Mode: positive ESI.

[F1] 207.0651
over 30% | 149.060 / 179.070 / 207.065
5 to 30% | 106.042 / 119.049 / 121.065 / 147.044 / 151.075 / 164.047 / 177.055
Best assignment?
Ion formula C11H11O4+; adduct and structure open. Confidence 1.00. tR 3.9 min.
Peaks: m/z 106.042 C7H6O+•; m/z 119.049 C8H7O+ loss of C3H4O3; m/z 121.065 C8H9O+ loss of C3H2O3; m/z 147.044 C9H7O2+ loss of C2H4O2; m/z 149.060 C9H9O2+ loss of C2H2O2; m/z 151.075 C9H11O2+ loss of C2O2; m/z 164.047 C9H8O3+•; m/z 177.055 C10H9O3+ loss of CH2O; m/z 179.070 C10H11O3+ loss of CO; m/z 207.065 C11H11O4+ precursor

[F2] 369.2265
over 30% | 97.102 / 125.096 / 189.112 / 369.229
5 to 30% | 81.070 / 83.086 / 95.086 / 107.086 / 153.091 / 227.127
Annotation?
Ion formula C20H33O6+; adduct and structure open. Confidence 1.00. tR 3.8 min.
Peaks: m/z 81.070 C6H9+; m/z 83.086 C6H11+; m/z 95.086 C7H11+; m/z 97.102 C7H13+; m/z 107.086 C8H11+; m/z 125.096 C8H13O+; m/z 153.091 C9H13O2+; m/z 189.112 C9H17O4+; m/z 227.127 C12H19O4+; m/z 369.229 C20H33O6+ precursor

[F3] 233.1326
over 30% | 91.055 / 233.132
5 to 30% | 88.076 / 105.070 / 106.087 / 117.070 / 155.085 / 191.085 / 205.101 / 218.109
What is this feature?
Ion formula C18H17+; adduct and structure open. Confidence 1.00. tR 3.9 min.
Structure candidates, most likely first: C=CC=C1c2ccccc2CCc2ccccc21 as [M+H]+: 11%; OCCC=C1c2ccccc2CCc2ccccc21 as [M+H-H2O]+: 3%; none of these: 86%
Peaks: m/z 91.055 C7H7+; m/z 105.070 C8H9+; m/z 117.070 C9H9+; m/z 155.085 C12H11+ loss of C6H6; m/z 191.085 C15H11+ loss of C3H6; m/z 205.101 C16H13+ loss of C2H4; m/z 218.109 C17H14+•; m/z 233.132 C18H17+ precursor

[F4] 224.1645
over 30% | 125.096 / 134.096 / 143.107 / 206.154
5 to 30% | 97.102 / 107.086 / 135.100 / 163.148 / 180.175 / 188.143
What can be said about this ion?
Ion formula C13H22NO2+; adduct and structure open. Confidence 1.00. tR 3.7 min.
Peaks: m/z 97.102 C7H13+; m/z 107.086 C8H11+; m/z 125.096 C8H13O+ loss of C5H9NO; m/z 134.096 C9H12N+ loss of C4H10O2; m/z 143.107 C8H15O2+ loss of C5H7N; m/z 163.148 C12H19+ loss of CH3NO2; m/z 180.175 C12H22N+ loss of CO2; m/z 188.143 C13H18N+ loss of 2 H2O; m/z 206.154 C13H20NO+ loss of H2O

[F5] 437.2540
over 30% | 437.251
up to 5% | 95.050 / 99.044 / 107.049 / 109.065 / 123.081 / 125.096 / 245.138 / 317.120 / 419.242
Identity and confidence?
Ion C24H37O7+; neutral C24H36O7, RDBE 7; structure open. tR 3.3 min.
Peaks: m/z 95.050 C6H7O+; m/z 99.044 C5H7O2+; m/z 107.049 C7H7O+; m/z 109.065 C7H9O+; m/z 123.081 C8H11O+; m/z 125.096 C8H13O+; m/z 245.138 C12H21O5+; m/z 419.242 C24H35O6+ loss of H2O; m/z 437.251 C24H37O7+ precursor

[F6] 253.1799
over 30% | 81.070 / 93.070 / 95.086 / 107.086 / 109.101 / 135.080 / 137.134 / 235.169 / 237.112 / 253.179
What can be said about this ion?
Likely formula C15H24O3 ([M+H]+, ion C15H25O3+). Confidence 0.94. tR 4.0 min.
Peaks: m/z 81.070 C6H9+; m/z 93.070 C7H9+; m/z 95.086 C7H11+; m/z 107.086 C8H11+; m/z 109.101 C8H13+; m/z 135.080 C9H11O+; m/z 235.169 C15H23O2+ loss of H2O; m/z 253.179 C15H25O3+ precursor

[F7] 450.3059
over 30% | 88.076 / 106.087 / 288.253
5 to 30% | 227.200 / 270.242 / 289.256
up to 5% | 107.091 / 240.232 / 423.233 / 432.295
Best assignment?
Likely formula C22H43NO8 ([M+H]+, ion C22H44NO8+). Confidence 0.83. tR 4.3 min.
Structure candidates for C22H43NO8 [M+H]+, most likely first: CCCCCCCCCCCC(=O)N(CCO)CCOC1OC(CO)C(O)C(O)C1O (in silico): 15%; none of these: 85%
Peaks: m/z 88.076 C4H10NO+; m/z 106.087 C4H12NO2+; m/z 227.200 C14H27O2+; m/z 270.242 C16H32NO2+; m/z 288.253 C16H34NO3+; m/z 432.295 C22H42NO7+ loss of H2O

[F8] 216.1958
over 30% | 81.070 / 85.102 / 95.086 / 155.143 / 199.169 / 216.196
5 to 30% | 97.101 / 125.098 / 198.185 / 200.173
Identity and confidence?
Likely formula C12H25NO2 ([M+H]+, ion C12H26NO2+). Confidence 0.99. tR 4.3 min.
Structure candidates for C12H25NO2 [M+H]+, most likely first: NAE 10:0, CCCCCCCCCC(=O)NCCO: 46%; 2-aminoethyl decanoate, CCCCCCCCCC(=O)OCCN: 6%; none of these: 48%
Peaks: m/z 81.070 C6H9+; m/z 85.102 C6H13+; m/z 95.086 C7H11+; m/z 97.101 C7H13+; m/z 155.143 C10H19O+ loss of C2H7NO; m/z 198.185 C12H24NO+ loss of H2O; m/z 199.169 C12H23O2+ loss of NH3; m/z 216.196 C12H26NO2+ precursor

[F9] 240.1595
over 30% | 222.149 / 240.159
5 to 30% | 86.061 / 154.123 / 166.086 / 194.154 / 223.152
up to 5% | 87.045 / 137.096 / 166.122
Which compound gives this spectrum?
Likely formula C13H21NO3 ([M+H]+, ion C13H22NO3+). Confidence 0.81. tR 4.0 min.
Peaks: m/z 86.061 C4H8NO+; m/z 87.045 C4H7O2+; m/z 137.096 C9H13O+; m/z 154.123 C9H16NO+ loss of C4H6O2; m/z 166.086 C9H12NO2+ loss of C4H10O; m/z 166.122 C10H16NO+ loss of C3H6O2; m/z 194.154 C12H20NO+ loss of CH2O2; m/z 222.149 C13H20NO2+ loss of H2O; m/z 240.159 C13H22NO3+ precursor

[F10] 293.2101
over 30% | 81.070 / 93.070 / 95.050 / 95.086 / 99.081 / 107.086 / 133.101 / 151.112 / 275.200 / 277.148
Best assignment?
No annotation. tR 4.2 min.

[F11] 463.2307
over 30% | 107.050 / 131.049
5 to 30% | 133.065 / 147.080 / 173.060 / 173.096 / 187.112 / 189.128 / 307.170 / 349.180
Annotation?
Level 3: C25H34O8 | [M+H]+ | 2-[1,7-bis(4-hydroxyphenyl)heptan-3-yloxy]-6-(hydroxymethyl)oxane-3,4,5-triol or isomer | c1(O)ccc(CCC(CCCCc2ccc(O)cc2)OC2OC(CO)C(O)C(O)C2O)cc1. (Diarylheptanoids). tR 3.3 min.
Peaks: m/z 107.050 C7H7O+; m/z 131.049 C9H7O+; m/z 133.065 C9H9O+; m/z 147.080 C10H11O+; m/z 173.060 C11H9O2+; m/z 173.096 C12H13O+; m/z 187.112 C13H15O+; m/z 189.128 C13H17O+; m/z 349.180 C23H25O3+

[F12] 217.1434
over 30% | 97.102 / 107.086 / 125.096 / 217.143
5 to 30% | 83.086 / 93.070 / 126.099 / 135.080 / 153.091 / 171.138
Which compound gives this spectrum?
Ion formula C11H21O4+; adduct and structure open. Confidence 1.00. tR 4.0 min.
Peaks: m/z 83.086 C6H11+; m/z 93.070 C7H9+; m/z 97.102 C7H13+; m/z 107.086 C8H11+; m/z 125.096 C8H13O+ loss of C3H8O3; m/z 135.080 C9H11O+ loss of C2H10O3; m/z 153.091 C9H13O2+ loss of C2H8O2; m/z 171.138 C10H19O2+ loss of CH2O2; m/z 217.143 C11H21O4+ precursor

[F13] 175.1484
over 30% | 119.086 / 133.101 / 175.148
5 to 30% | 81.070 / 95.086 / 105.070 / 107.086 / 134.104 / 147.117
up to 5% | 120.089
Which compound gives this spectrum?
Ion formula C13H19+; adduct and structure open. Confidence 1.00. tR 3.6 min.
Structure candidates for C13H20O [M+H-H2O]+, most likely first: 2,5,5-trimethyl-1,3,6,7-tetrahydronaphthalen-2-ol, CC1(O)CC=C2C(=CCCC2(C)C)C1: 12%; CC1=CC2=CC(O)CC(C)(C)C2CC1 (in silico): 3%; none of these: 85%
Peaks: m/z 81.070 C6H9+ loss of C7H10; m/z 95.086 C7H11+ loss of C6H8; m/z 105.070 C8H9+ loss of C5H10; m/z 107.086 C8H11+ loss of C5H8; m/z 119.086 C9H11+ loss of C4H8; m/z 133.101 C10H13+ loss of C3H6; m/z 147.117 C11H15+ loss of C2H4; m/z 175.148 C13H19+ precursor

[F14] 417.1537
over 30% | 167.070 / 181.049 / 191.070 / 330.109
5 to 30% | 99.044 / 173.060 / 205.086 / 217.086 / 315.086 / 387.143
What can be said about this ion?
Ion formula C22H25O8+; adduct and structure open. Confidence 0.96. tR 3.5 min.
Peaks: m/z 99.044 C5H7O2+; m/z 167.070 C9H11O3+; m/z 173.060 C11H9O2+; m/z 181.049 C9H9O4+; m/z 191.070 C11H11O3+; m/z 205.086 C12H13O3+; m/z 217.086 C13H13O3+; m/z 315.086 C17H15O6+; m/z 330.109 C18H18O6+•; m/z 387.143 C21H23O7+ loss of CH2O

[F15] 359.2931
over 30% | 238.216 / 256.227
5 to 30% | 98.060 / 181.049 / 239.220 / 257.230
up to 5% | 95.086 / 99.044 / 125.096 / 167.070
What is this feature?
No confident match or formula. tR 3.4 min.

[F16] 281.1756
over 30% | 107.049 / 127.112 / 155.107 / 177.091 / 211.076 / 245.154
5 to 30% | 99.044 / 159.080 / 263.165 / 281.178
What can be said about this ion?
Likely formula C16H24O4 ([M+H]+, ion C16H25O4+). Confidence 0.95. tR 3.5 min.
Peaks: m/z 99.044 C5H7O2+; m/z 107.049 C7H7O+; m/z 127.112 C8H15O+; m/z 155.107 C9H15O2+; m/z 177.091 C11H13O2+; m/z 245.154 C16H21O2+ loss of 2 H2O; m/z 263.165 C16H23O3+ loss of H2O; m/z 281.178 C16H25O4+ precursor

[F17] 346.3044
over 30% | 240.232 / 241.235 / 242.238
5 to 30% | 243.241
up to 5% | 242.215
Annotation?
Unassigned. tR 4.3 min.

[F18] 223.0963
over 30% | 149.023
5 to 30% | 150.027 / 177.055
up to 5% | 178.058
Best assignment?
[M+H]+ of C12H14O4: Diethyl phthalate, CCOC(=O)c1ccccc1C(=O)OCC. Class: Benzene and substituted derivatives. Confidence 0.91. tR 4.5 min.
Structure candidates for C12H14O4 [M+H]+, most likely first: Diethyl phthalate, CCOC(=O)c1ccccc1C(=O)OCC: 91%; none of these: 9%
Peaks: m/z 149.023 C8H5O3+ loss of C4H10O; m/z 177.055 C10H9O3+ loss of C2H6O

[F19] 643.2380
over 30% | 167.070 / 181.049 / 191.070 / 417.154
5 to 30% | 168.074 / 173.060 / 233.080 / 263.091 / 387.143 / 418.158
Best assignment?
Likely formula C33H38O13 ([M+H]+, ion C33H39O13+). Class: Furanoid lignans. Confidence 0.90. tR 3.7 min.
Peaks: m/z 167.070 C9H11O3+; m/z 173.060 C11H9O2+; m/z 181.049 C9H9O4+; m/z 191.070 C11H11O3+; m/z 233.080 C13H13O4+; m/z 263.091 C14H15O5+; m/z 387.143 C21H23O7+; m/z 417.154 C22H25O8+

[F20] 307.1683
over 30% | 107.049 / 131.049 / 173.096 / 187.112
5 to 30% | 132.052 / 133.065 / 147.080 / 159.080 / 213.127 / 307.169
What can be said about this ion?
Ion formula C21H23O2+; adduct and structure open. Confidence 0.98. tR 3.3 min.
Peaks: m/z 107.049 C7H7O+; m/z 131.049 C9H7O+; m/z 133.065 C9H9O+; m/z 147.080 C10H11O+; m/z 159.080 C11H11O+; m/z 173.096 C12H13O+; m/z 187.112 C13H15O+; m/z 213.127 C15H17O+ loss of C6H6O; m/z 307.169 C21H23O2+ precursor

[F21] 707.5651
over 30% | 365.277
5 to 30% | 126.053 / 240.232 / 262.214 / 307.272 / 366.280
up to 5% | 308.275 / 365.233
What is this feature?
Ion formula C38H76N4NaO6+; adduct and structure open. Class: Carboxylic acids and derivatives. Confidence 0.98. tR 4.4 min.
Peaks: m/z 126.053 C4H9NNaO2+; m/z 240.232 C15H30NO+

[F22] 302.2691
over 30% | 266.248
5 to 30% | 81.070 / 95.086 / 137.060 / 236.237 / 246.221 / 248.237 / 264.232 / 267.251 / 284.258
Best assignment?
Likely formula C17H35NO3 ([M+H]+, ion C17H36NO3+). Confidence 0.98. tR 4.4 min.
Peaks: m/z 81.070 C6H9+; m/z 95.086 C7H11+; m/z 236.237 C16H30N+ loss of CH6O3; m/z 248.237 C17H30N+ loss of 3 H2O; m/z 266.248 C17H32NO+ loss of 2 H2O; m/z 284.258 C17H34NO2+ loss of H2O

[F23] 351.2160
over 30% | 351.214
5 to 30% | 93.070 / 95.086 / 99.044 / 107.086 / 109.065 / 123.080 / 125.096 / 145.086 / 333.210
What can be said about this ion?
No confident match or formula. tR 3.9 min.

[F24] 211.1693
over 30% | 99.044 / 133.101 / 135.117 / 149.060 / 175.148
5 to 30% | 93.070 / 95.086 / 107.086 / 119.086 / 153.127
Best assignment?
Ion formula C13H23O2+; adduct and structure open. Confidence 1.00. tR 3.6 min.
Peaks: m/z 93.070 C7H9+; m/z 95.086 C7H11+; m/z 99.044 C5H7O2+; m/z 107.086 C8H11+; m/z 133.101 C10H13+ loss of C3H10O2; m/z 135.117 C10H15+ loss of C3H8O2; m/z 153.127 C10H17O+ loss of C3H6O; m/z 175.148 C13H19+ loss of 2 H2O

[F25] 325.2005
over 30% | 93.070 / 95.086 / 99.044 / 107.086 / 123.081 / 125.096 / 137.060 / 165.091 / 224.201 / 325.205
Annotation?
Likely formula C18H28O5 ([M+H]+, ion C18H29O5+). Confidence 0.87. tR 3.9 min.
Structure candidates for C18H28O5 [M+H]+, most likely first: Hymeglusin, CC(=CC(=O)O)C=C(C)CC(C)CCCCC1OC(=O)C1CO: 9%; CC12CC3OCCCC3OC1CC1OC3CCCOC3CC1O2: 5%; none of these: 86%
Peaks: m/z 93.070 C7H9+; m/z 95.086 C7H11+; m/z 99.044 C5H7O2+; m/z 107.086 C8H11+; m/z 123.081 C8H11O+; m/z 125.096 C8H13O+; m/z 137.060 C8H9O2+; m/z 165.091 C10H13O2+

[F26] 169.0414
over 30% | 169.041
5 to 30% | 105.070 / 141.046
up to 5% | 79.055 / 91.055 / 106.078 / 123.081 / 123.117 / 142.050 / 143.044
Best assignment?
Likely formula C9H9ClO ([M+H]+, ion C9H10ClO+). Class: Benzene and substituted derivatives. Confidence 0.91. tR 3.3 min.
Peaks: m/z 79.055 C6H7+ loss of C3H3ClO; m/z 91.055 C7H7+ loss of C2H3ClO; m/z 105.070 C8H9+ loss of CHClO; m/z 141.046 C8H10Cl+ loss of CO; m/z 169.041 C9H10ClO+ precursor

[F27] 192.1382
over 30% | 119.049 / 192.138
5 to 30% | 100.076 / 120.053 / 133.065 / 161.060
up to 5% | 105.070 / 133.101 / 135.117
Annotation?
Ion formula C12H18NO+; adduct and structure open. Confidence 1.00. tR 3.9 min.
Peaks: m/z 100.076 C5H10NO+ loss of C7H8; m/z 105.070 C8H9+ loss of C4H9NO; m/z 119.049 C8H7O+ loss of C4H11N; m/z 133.065 C9H9O+ loss of C3H9N; m/z 135.117 C10H15+ loss of C2H3NO; m/z 192.138 C12H18NO+ precursor

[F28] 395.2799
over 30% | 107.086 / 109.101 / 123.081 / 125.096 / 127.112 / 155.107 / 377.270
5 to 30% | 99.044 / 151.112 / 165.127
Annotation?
Ion formula C23H39O5+; adduct and structure open. Confidence 0.98. tR 4.1 min.
Peaks: m/z 99.044 C5H7O2+; m/z 107.086 C8H11+; m/z 109.101 C8H13+; m/z 123.081 C8H11O+; m/z 125.096 C8H13O+; m/z 127.112 C8H15O+; m/z 151.112 C10H15O+; m/z 155.107 C9H15O2+; m/z 165.127 C11H17O+; m/z 377.270 C23H37O4+ loss of H2O

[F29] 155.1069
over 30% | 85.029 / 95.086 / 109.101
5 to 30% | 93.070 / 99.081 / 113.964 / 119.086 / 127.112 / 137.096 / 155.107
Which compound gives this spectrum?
Ion formula C9H15O2+; adduct and structure open. Confidence 1.00. tR 3.5 min.
Peaks: m/z 85.029 C4H5O2+ loss of C5H10; m/z 93.070 C7H9+ loss of C2H6O2; m/z 95.086 C7H11+ loss of C2H4O2; m/z 99.081 C6H11O+ loss of C3H4O; m/z 109.101 C8H13+ loss of CH2O2; m/z 119.086 C9H11+ loss of 2 H2O; m/z 127.112 C8H15O+ loss of CO; m/z 137.096 C9H13O+ loss of H2O; m/z 155.107 C9H15O2+ precursor

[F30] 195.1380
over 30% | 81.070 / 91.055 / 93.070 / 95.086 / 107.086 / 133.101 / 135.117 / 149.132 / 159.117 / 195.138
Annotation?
Ion formula C12H19O2+; adduct and structure open. Confidence 1.00. tR 3.8 min.
Peaks: m/z 81.070 C6H9+; m/z 91.055 C7H7+; m/z 93.070 C7H9+; m/z 95.086 C7H11+; m/z 107.086 C8H11+ loss of C4H8O2; m/z 133.101 C10H13+ loss of C2H6O2; m/z 135.117 C10H15+ loss of C2H4O2; m/z 149.132 C11H17+ loss of CH2O2; m/z 159.117 C12H15+ loss of 2 H2O; m/z 195.138 C12H19O2+ precursor

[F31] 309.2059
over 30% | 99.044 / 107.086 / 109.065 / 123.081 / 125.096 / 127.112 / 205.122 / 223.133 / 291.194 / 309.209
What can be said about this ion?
No annotation. tR 3.7 min.

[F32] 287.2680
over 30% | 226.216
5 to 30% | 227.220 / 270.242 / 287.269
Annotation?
Likely formula C16H34N2O2 ([M+H]+, ion C16H35N2O2+). Confidence 0.99. tR 4.3 min.
Structure candidates for C16H34N2O2 [M+H]+, most likely first: N-[2-(2-hydroxyethylamino)ethyl]dodecanamide, CCCCCCCCCCCC(=O)NCCNCCO: 47%; N-(2-aminoethyl)-N-(2-hydroxyethyl)dodecanamide, CCCCCCCCCCCC(=O)N(CCN)CCO: 5%; none of these: 48%
Peaks: m/z 226.216 C14H28NO+ loss of C2H7NO; m/z 270.242 C16H32NO2+ loss of NH3; m/z 287.269 C16H35N2O2+ precursor

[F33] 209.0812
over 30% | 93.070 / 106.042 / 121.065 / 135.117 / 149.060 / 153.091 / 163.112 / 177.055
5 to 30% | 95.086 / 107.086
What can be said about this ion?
Ion formula C11H13O4+; adduct and structure open. Confidence 1.00. tR 3.4 min.
Peaks: m/z 93.070 C7H9+; m/z 95.086 C7H11+; m/z 106.042 C7H6O+•; m/z 107.086 C8H11+; m/z 121.065 C8H9O+ loss of C3H4O3; m/z 149.060 C9H9O2+ loss of C2H4O2; m/z 153.091 C9H13O2+ loss of C2O2; m/z 177.055 C10H9O3+ loss of CH4O

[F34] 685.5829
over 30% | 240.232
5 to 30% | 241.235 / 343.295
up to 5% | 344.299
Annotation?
Ion formula C38H77N4O6+; adduct and structure open. Confidence 0.97. tR 4.4 min.
Structure candidates for C19H38N2O3 [2M+H]+, most likely first: Lauramidopropyl betaine, CCCCCCCCCCCC(=O)NCCC[N+](C)(C)CC(=O)[O-]: 30%; none of these: 70%
Peaks: m/z 240.232 C15H30NO+; m/z 343.295 C19H39N2O3+

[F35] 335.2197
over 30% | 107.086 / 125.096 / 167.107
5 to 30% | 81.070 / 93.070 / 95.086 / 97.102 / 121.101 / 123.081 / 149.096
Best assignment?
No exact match. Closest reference: FA 18:3;O2 ([M+H-H2O]+ 293.2111), shifted by +42.0106 (+C2H2O). 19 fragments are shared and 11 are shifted. Ion formula C20H31O4+. The formula is firmer than the structure. tR 4.4 min.
Peaks: m/z 81.070 C6H9+; m/z 93.070 C7H9+; m/z 95.086 C7H11+; m/z 97.102 C7H13+; m/z 107.086 C8H11+; m/z 121.101 C9H13+; m/z 123.081 C8H11O+; m/z 125.096 C8H13O+; m/z 149.096 C10H13O+; m/z 167.107 C10H15O2+

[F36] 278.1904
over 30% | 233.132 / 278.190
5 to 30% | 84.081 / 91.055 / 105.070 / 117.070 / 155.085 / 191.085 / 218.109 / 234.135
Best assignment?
Level 3: C20H23N | [M+H]+ | Amitriptyline or isomer | c1ccc2c(c1)C(=CCCN(C)C)c1ccccc1CC2. tR 4.0 min.
Peaks: m/z 84.081 C5H10N+; m/z 91.055 C7H7+; m/z 105.070 C8H9+; m/z 117.070 C9H9+; m/z 155.085 C12H11+; m/z 191.085 C15H11+ loss of C5H13N; m/z 218.109 C17H14+•; m/z 233.132 C18H17+ loss of C2H7N; m/z 278.190 C20H24N+ precursor

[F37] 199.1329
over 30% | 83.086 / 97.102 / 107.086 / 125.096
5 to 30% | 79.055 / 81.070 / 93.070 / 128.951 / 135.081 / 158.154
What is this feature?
Ion formula C11H19O3+; adduct and structure open. Possibly formed in the source. Confidence 1.00. tR 4.1 min.
Peaks: m/z 79.055 C6H7+; m/z 81.070 C6H9+; m/z 83.086 C6H11+; m/z 93.070 C7H9+; m/z 97.102 C7H13+; m/z 107.086 C8H11+ loss of C3H8O3; m/z 125.096 C8H13O+ loss of C3H6O2; m/z 135.081 C9H11O+ loss of C2H8O2

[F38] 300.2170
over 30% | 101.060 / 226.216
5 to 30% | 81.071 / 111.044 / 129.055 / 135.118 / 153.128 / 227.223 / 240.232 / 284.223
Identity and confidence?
Ion formula C16H30NO4+; adduct and structure open. Confidence 0.99. tR 4.3 min.
Peaks: m/z 101.060 C5H9O2+; m/z 111.044 C6H7O2+; m/z 129.055 C6H9O3+; m/z 153.128 C10H17O+; m/z 226.216 C14H28NO+ loss of C2H2O3

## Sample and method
Species: Homo sapiens
Instrument: Q Exactive
Preparation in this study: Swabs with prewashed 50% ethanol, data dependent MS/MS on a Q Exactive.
Extract: 50% ethanol swab
Material: skin or object surface swab
Project: MS Group 4 Person 4.1 through 4.4
MassIVE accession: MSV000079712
